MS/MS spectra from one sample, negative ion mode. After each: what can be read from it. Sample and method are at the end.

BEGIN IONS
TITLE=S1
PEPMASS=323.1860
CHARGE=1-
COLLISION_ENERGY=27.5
57.0344 13 C3H5O-
59.0137 11 C2H3O2-
71.0501 10 C4H7O-
83.0503 8 C5H7O-
95.0501 10 C6H7O-
97.0658 4 C6H9O-
99.9261 5
101.0608 9 C5H9O2-
109.0660 11 C7H9O-
116.9284 7
121.0655 4 C8H9O-
125.0970 5 C8H13O-
160.0403 7
161.0442 7
162.0189 5
177.1279 7 C12H17O-
181.1233 5 C11H17O2-
195.1390 5 C12H19O2-
209.1177 19 C12H17O3-
221.1174 5
231.1389 4 C15H19O2- loss of C3H8O3
237.1493 100 C14H21O3- loss of C4H6O2
238.1526 7
243.1741 6
287.1652 35 C18H23O3- loss of 2 H2O
305.1761 49 C18H25O4- loss of H2O
306.1821 6
323.1848 12 C18H27O5- precursor
END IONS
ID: Composition C18H27O5-; not identified further. Estimated probability 0.98.

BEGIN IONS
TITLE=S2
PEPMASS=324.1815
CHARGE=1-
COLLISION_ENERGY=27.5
59.0138 3 C2H3O2-
68.9981 8 C3HO2-
71.0502 3 C4H7O-
73.0294 5 C3H5O2-
85.0296 1
87.0451 2
96.0456 1
96.9932 7 C4HO3-
98.0374 4
115.0396 1
119.0503 60 C8H7O-
148.0040 3
163.0400 48 C9H7O3-
178.0510 6 C9H8NO3-
208.1346 2
236.0567 1
244.1715 3 C16H22NO- loss of CH4O4
262.1811 14 C16H24NO2- loss of CH2O3
263.1838 1
264.0515 6
278.1746 1
280.1917 2
288.1605 1
306.1353 1
306.1709 24 C17H24NO4- loss of H2O
307.1744 1
322.1653 1
324.1814 100 C17H26NO5- precursor
END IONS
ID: Composition C17H26NO5-; not identified further. Estimated probability 0.96.

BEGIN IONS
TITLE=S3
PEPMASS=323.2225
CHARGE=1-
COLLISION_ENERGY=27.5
141.1288 8 C9H17O-
155.1442 4
249.2225 8 C17H29O- loss of C2H2O3
277.2172 2
295.2277 100 C18H31O3- loss of CO
296.2313 8
END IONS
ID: Ion C19H31O4-, likely [M-H]- of C19H32O4; structure open. Estimated probability 0.83.

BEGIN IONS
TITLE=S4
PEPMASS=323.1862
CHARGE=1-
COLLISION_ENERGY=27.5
59.0137 7 C2H3O2-
71.0137 3
81.0347 3
83.0502 9 C5H7O-
95.0503 3
107.0503 11 C7H7O-
123.0815 3
125.0610 4 C7H9O2-
125.0973 8 C8H13O-
135.0815 7 C9H11O-
153.0921 13 C9H13O2-
163.1134 8 C11H15O-
165.1284 4
176.0838 4
178.0996 4
197.1185 10 C11H17O3-
207.1026 7 C12H15O3-
209.1182 100 C12H17O3-
210.1218 5
225.1132 8 C12H17O4- loss of C6H10O
236.1051 4
261.1856 6 C17H25O2- loss of CH2O3
279.1961 4
287.1662 9 C18H23O3- loss of 2 H2O
305.1756 88 C18H25O4- loss of H2O
305.2118 24
306.1789 9
323.1858 14 C18H27O5- precursor
END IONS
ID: Composition C18H27O5-; not identified further. Estimated probability 1.00.

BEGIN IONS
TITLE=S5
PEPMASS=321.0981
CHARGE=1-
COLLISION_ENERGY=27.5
59.0138 6 C2H3O2-
71.0137 2
85.0295 20 C4H5O2-
87.0086 3
89.0243 2
101.0247 1
109.0293 1
113.0245 3
121.0293 2
127.0401 3
132.0217 17
133.0298 4 C8H5O2-
134.0374 64 C8H6O2-•
135.0402 1
137.0245 4
139.0397 1
149.0609 19 C9H9O2-
160.0166 85
161.0200 4
175.0401 100 C10H7O3-
176.0428 5
177.0193 1
178.0271 29 C9H6O4-•
179.0316 1
193.0505 97 C10H9O4-
194.0542 4
217.0505 4 C12H9O4-
321.0977 47 C16H17O7- precursor
END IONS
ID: Ion C16H17O7-, likely [M-H]- of C16H18O7; structure open. Class: Cinnamic acids and derivatives. Estimated probability 0.97.

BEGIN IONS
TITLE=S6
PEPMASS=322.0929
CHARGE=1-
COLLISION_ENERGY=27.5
131.0372 1
132.0455 14 C8H6NO-
160.0403 100 C9H6NO2-
161.0438 4
287.0562 1
322.0930 14 C15H16NO7- precursor
END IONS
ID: Ion C15H16NO7-, likely [M-H]- of C15H17NO7; structure open. Estimated probability 0.98.

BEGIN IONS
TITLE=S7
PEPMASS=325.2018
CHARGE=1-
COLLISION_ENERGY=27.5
57.0345 13 C3H5O-
59.0138 5 C2H3O2-
69.0346 3 C4H5O-
71.0135 4 C3H3O2-
71.0502 7 C4H7O-
83.0502 5 C5H7O-
97.0658 6 C6H9O-
109.0657 23 C7H9O-
111.0813 10 C7H11O-
125.0971 12 C8H13O-
127.1130 5 C8H15O-
137.0971 5 C9H13O-
153.0923 5 C9H13O2-
167.1077 7 C10H15O2-
169.1232 3 C10H17O2-
171.1025 8 C9H15O3-
181.1237 4 C11H17O2-
195.1391 3 C12H19O2-
197.1182 33 C11H17O3-
201.1130 40 C10H17O4-
211.1338 28 C12H19O3-
213.1131 26 C11H17O4-
235.1338 4 C14H19O3- loss of C4H10O2
237.1495 50 C14H21O3- loss of C4H8O2
245.1893 3
289.1808 48 C18H25O3- loss of 2 H2O
307.1915 26 C18H27O4- loss of H2O
325.2019 100 C18H29O5- precursor
END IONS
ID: Composition C18H29O5-; not identified further. Estimated probability 1.00.

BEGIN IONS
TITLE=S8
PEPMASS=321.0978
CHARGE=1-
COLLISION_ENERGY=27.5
57.0343 2
59.0138 2
69.0345 1
71.0138 1
83.0502 1
85.0296 2
87.0087 1
93.0344 2
101.0608 10 C5H9O2-
103.0553 2
109.0657 1
111.0453 3
113.0243 1
119.0503 1
127.0766 3
134.0377 1
147.0452 100 C9H7O2-
148.0485 4
155.0353 3
157.0141 2
160.0169 1
173.0459 4 C7H9O5-
175.0399 1
193.0502 3
233.1179 3
321.0977 5 C16H17O7- precursor
END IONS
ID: Ion C16H17O7-, likely [M-H]- of C16H18O7; structure open. Class: Organooxygen compounds. Estimated probability 0.98.
Chance of each structure for C16H18O7 [M-H]-: 5-O-Cinnamoylquinic acid, O=C(C=Cc1ccccc1)OC1CC(O)(C(=O)O)CC(O)C1O (in silico) 0.07 | O=C(C=Cc1ccccc1)OC(=O)C1(O)CC(O)C(O)C(O)C1 0.04 | not listed 0.89

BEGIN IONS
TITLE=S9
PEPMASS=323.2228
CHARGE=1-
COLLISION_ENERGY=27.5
59.0140 2
123.0456 1
137.0971 1
165.0926 2
165.1290 2
179.1084 1
197.1190 2
261.2224 5 C18H29O- loss of CH2O3
305.2122 100 C19H29O3- loss of H2O
306.2156 10
323.2226 22 C19H31O4- precursor
END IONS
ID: Ion C19H31O4-, likely [M-H]- of C19H32O4; structure open. Estimated probability 0.98.

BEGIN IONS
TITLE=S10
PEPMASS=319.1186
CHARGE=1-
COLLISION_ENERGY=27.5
75.0091 2
79.0805 2
85.0659 98 C5H9O-
101.0244 8 C4H5O3-
109.0659 3
130.0426 2
143.0499 2
146.0368 3
157.0658 21 C11H9O-
159.0815 100 C11H11O-
160.0847 3
161.0610 5 C10H9O2-
191.1078 43 C12H15O2-
247.1333 21 C15H19O3- loss of C2O3
301.1420 2
304.0416 2
END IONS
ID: Ion C17H19O6-, likely [M-H]- of C17H20O6; structure open. Estimated probability 0.92.

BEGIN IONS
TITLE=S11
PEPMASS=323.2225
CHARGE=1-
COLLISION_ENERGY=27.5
59.0137 2
61.9882 2
96.9600 4
162.0562 1
165.0921 2
165.1279 1
261.2227 5 C18H29O- loss of CH2O3
265.1474 3
279.2386 1
279.2694 17
305.2123 100 C19H29O3- loss of H2O
306.2155 9
323.2223 20 C19H31O4- precursor
END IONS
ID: Ion C19H31O4-, likely [M-H]- of C19H32O4; structure open. Estimated probability 0.96.

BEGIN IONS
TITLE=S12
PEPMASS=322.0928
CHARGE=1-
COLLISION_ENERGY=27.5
113.0244 2
114.0280 1
131.0374 1
132.0455 12 C8H6NO-
160.0403 100 C9H6NO2-
161.0436 4
208.0899 1
322.0930 13 C15H16NO7- precursor
END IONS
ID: Ion C15H16NO7-, likely [M-H]- of C15H17NO7; structure open. Estimated probability 0.98.

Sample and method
Organism listed for the study: Stemona japonica
Mass spectrometer: Q Exactive
Study: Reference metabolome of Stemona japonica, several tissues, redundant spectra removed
